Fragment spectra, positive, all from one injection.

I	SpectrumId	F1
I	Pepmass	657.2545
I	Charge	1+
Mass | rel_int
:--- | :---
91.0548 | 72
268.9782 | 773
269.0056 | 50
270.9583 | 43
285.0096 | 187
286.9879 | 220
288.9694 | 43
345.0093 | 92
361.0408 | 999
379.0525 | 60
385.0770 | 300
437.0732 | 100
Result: No annotation. Retention time: 11.2 min.

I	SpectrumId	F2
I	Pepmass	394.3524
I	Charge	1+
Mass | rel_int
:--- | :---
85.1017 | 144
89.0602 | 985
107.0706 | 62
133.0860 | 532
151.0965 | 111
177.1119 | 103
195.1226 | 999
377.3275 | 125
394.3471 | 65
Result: Likely formula C21H44O5 ([M+NH4]+, ion C21H48NO5+). Likely class: Organooxygen compounds. Confidence 0.97. Retention time: 11.0 min.
Assigned peaks: 85.1017 = C6H13+; 107.0706 = C4H11O3+; 151.0965 = C6H15O4+; 195.1226 = C8H19O5+; 377.3275 = C21H45O5+
Candidates for C21H44O5 [M+NH4]+, with the chance of each: 2-[2-[2-(2-tridecoxyethoxy)ethoxy]ethoxy]ethanol, CCCCCCCCCCCCCOCCOCCOCCOCCO, p=13%; 2-[2-[2-(2-tridecan-7-yloxyethoxy)ethoxy]ethoxy]ethanol, CCCCCCC(CCCCCC)OCCOCCOCCOCCO, p=6%; CCCCCCCCCCCC(C)OCCOCCOCCOCCO (in silico), p=4%; other, p=77%

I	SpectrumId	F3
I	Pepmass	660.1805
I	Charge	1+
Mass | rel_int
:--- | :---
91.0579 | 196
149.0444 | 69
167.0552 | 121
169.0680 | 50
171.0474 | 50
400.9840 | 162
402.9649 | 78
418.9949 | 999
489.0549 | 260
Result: Not annotated. Retention time: 11.4 min.

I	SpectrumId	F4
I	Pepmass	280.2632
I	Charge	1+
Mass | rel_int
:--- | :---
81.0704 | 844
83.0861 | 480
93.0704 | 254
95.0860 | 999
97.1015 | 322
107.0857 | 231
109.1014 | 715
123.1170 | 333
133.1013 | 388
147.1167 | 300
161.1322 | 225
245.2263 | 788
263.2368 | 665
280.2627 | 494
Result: The ion is C18H34NO+. Likely class: Fatty Acyls. Confidence 0.99. Retention time: 11.2 min.
Assigned peaks: 81.0704 = C6H9+; 83.0861 = C6H11+; 93.0704 = C7H9+; 95.0860 = C7H11+; 97.1015 = C7H13+; 107.0857 = C8H11+; 109.1014 = C8H13+; 123.1170 = C9H15+; 133.1013 = C10H13+; 147.1167 = C11H15+; 245.2263 = C18H29+; 263.2368 = C18H31O+; 280.2627 = C18H34NO+ precursor

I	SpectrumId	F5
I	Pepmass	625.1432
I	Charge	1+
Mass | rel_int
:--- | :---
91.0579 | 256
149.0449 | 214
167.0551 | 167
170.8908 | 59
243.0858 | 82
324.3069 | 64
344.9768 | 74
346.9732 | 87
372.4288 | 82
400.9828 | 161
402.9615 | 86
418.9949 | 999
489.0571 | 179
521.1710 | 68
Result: No annotation. Retention time: 11.4 min.

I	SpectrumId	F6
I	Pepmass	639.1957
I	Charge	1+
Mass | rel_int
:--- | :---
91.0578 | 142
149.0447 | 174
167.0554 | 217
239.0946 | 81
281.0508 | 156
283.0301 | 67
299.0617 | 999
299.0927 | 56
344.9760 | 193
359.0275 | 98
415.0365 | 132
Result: Not annotated. Retention time: 11.4 min.

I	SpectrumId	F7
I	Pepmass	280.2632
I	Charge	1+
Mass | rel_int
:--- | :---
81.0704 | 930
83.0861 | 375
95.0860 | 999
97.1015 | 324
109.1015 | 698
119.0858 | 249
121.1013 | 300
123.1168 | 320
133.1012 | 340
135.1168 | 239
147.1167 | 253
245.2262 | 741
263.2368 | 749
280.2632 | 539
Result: The ion is C18H34NO+. Likely class: Fatty Acyls. Confidence 0.99. Retention time: 11.1 min.
Assigned peaks: 81.0704 = C6H9+; 83.0861 = C6H11+; 95.0860 = C7H11+; 97.1015 = C7H13+; 109.1015 = C8H13+; 119.0858 = C9H11+; 121.1013 = C9H13+; 123.1168 = C9H15+; 133.1012 = C10H13+; 135.1168 = C10H15+; 147.1167 = C11H15+; 245.2262 = C18H29+; 263.2368 = C18H31O+; 280.2632 = C18H34NO+ precursor

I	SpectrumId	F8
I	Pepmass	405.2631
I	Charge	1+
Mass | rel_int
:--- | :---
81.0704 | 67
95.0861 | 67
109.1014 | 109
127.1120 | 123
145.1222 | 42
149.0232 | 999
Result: Likely formula C24H36O5 ([M+H]+, ion C24H37O5+). Likely class: Benzene and substituted derivatives. Confidence 0.96. Retention time: 11.1 min.
Assigned peaks: 81.0704 = C6H9+; 95.0861 = C7H11+; 109.1014 = C8H13+; 127.1120 = C8H15O+; 145.1222 = C8H17O2+; 149.0232 = C8H5O3+
Candidates for C24H36O5 [M+H]+, with the chance of each: 2-O-octanoyl 1-O-octyl benzene-1,2-dicarboxylate, CCCCCCCCOC(=O)c1ccccc1C(=O)OC(=O)CCCCCCC, p=7%; CCCCC(CC)COC(=O)c1ccccc1C(=O)OCC(CC)CCC(C)=O (in silico), p=5%; CCCCCCCCOC(=O)c1ccccc1C(=O)OCCCCCCCC=O (in silico), p=3%; other, p=85%

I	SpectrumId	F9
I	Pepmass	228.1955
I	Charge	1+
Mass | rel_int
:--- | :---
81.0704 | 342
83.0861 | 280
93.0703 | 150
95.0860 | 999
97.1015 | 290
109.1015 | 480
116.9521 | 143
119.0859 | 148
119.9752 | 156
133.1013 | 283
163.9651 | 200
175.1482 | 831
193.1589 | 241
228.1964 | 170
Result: The ion is C13H26NO2+. Likely class: Fatty Acyls. Confidence 1.00. Retention time: 11.2 min.
Assigned peaks: 81.0704 = C6H9+; 83.0861 = C6H11+; 93.0703 = C7H9+; 95.0860 = C7H11+; 97.1015 = C7H13+; 109.1015 = C8H13+; 119.0859 = C9H11+; 133.1013 = C10H13+; 175.1482 = C13H19+; 193.1589 = C13H21O+; 228.1964 = C13H26NO2+ precursor

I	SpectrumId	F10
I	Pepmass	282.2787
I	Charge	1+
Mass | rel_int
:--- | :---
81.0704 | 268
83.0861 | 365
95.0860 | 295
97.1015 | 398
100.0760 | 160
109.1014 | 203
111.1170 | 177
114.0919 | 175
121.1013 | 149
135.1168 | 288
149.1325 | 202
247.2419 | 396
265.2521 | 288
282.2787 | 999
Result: The ion is C18H36NO+. Likely class: Fatty Acyls. Confidence 1.00. Retention time: 11.4 min.
Assigned peaks: 81.0704 = C6H9+; 83.0861 = C6H11+; 95.0860 = C7H11+; 97.1015 = C7H13+; 100.0760 = C5H10NO+; 109.1014 = C8H13+; 111.1170 = C8H15+; 114.0919 = C6H12NO+; 121.1013 = C9H13+; 135.1168 = C10H15+; 149.1325 = C11H17+; 247.2419 = C18H31+; 265.2521 = C18H33O+; 282.2787 = C18H36NO+ precursor

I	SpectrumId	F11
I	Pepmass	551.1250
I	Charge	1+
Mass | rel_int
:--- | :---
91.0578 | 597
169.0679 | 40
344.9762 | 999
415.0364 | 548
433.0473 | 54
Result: Not annotated. Retention time: 11.1 min.

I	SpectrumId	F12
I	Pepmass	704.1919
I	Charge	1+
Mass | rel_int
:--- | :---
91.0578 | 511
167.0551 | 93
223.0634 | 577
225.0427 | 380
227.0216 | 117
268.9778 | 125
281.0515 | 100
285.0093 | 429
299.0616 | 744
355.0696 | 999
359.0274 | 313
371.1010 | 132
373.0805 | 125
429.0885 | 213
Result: Not annotated. Retention time: 11.2 min.

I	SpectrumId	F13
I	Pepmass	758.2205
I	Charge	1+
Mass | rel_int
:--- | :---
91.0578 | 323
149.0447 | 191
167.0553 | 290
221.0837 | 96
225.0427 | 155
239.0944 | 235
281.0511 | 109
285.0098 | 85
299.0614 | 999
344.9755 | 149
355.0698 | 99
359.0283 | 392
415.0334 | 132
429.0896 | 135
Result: Not annotated. Retention time: 11.4 min.

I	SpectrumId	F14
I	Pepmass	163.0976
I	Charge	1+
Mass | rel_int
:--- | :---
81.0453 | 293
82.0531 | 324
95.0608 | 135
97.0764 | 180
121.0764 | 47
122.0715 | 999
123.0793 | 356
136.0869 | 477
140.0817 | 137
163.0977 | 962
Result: The ion is C8H11N4+. Confidence 1.00. Retention time: 11.3 min.
Assigned peaks: 81.0453 = C4H5N2+; 95.0608 = C5H7N2+; 97.0764 = C5H9N2+; 121.0764 = C7H9N2+; 122.0715 = C6H8N3+; 123.0793 = C6H9N3+•; 136.0869 = C7H10N3+; 163.0977 = C8H11N4+ precursor

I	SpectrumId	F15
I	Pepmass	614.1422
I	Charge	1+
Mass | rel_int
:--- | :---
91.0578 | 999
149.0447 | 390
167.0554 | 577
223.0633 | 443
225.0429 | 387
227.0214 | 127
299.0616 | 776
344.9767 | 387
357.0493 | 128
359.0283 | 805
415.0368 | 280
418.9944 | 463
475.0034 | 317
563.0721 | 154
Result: Not annotated. Retention time: 11.4 min.

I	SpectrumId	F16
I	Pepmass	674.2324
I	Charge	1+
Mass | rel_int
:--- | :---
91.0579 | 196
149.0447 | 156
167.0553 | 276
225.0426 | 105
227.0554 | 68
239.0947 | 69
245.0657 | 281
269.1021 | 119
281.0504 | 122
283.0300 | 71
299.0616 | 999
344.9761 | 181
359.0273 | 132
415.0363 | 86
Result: Unknown. Retention time: 11.4 min.

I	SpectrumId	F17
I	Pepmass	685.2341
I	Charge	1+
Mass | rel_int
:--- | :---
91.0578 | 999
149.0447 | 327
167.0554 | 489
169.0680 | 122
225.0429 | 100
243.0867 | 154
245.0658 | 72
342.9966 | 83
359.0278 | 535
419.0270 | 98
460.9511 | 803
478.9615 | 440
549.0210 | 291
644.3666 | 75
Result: Unassigned. Retention time: 11.4 min.

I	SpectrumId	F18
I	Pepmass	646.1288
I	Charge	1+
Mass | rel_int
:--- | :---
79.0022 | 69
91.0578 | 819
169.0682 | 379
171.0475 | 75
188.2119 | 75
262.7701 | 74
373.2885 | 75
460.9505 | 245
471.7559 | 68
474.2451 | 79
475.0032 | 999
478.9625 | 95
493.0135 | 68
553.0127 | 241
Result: No confident match or formula. Retention time: 11.1 min.

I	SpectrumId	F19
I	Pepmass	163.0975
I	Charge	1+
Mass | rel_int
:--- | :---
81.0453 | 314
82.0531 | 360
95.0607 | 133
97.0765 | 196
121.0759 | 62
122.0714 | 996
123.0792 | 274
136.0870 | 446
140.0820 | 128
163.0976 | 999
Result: The ion is C8H11N4+. Confidence 1.00. Retention time: 11.4 min.
Assigned peaks: 81.0453 = C4H5N2+; 95.0607 = C5H7N2+; 97.0765 = C5H9N2+; 121.0759 = C7H9N2+; 122.0714 = C6H8N3+; 123.0792 = C6H9N3+•; 136.0870 = C7H10N3+; 163.0976 = C8H11N4+ precursor

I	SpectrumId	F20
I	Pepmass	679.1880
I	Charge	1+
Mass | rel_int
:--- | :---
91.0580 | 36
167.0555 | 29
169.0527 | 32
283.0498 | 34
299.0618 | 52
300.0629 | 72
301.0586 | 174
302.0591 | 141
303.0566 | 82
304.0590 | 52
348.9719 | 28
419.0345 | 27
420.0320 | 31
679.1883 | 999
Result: Unknown. Retention time: 11.4 min.

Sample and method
Source given for the study: environmental samples
MS platform: Q Exactive
Extract: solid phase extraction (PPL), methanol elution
Material: seawater dissolved organic matter
Depth (m): 10
Method: C18 reverse phase, Q Exactive
Setting: reef
Dataset: DOM samples from Aruba 2019
Tags: dissolved organic matter
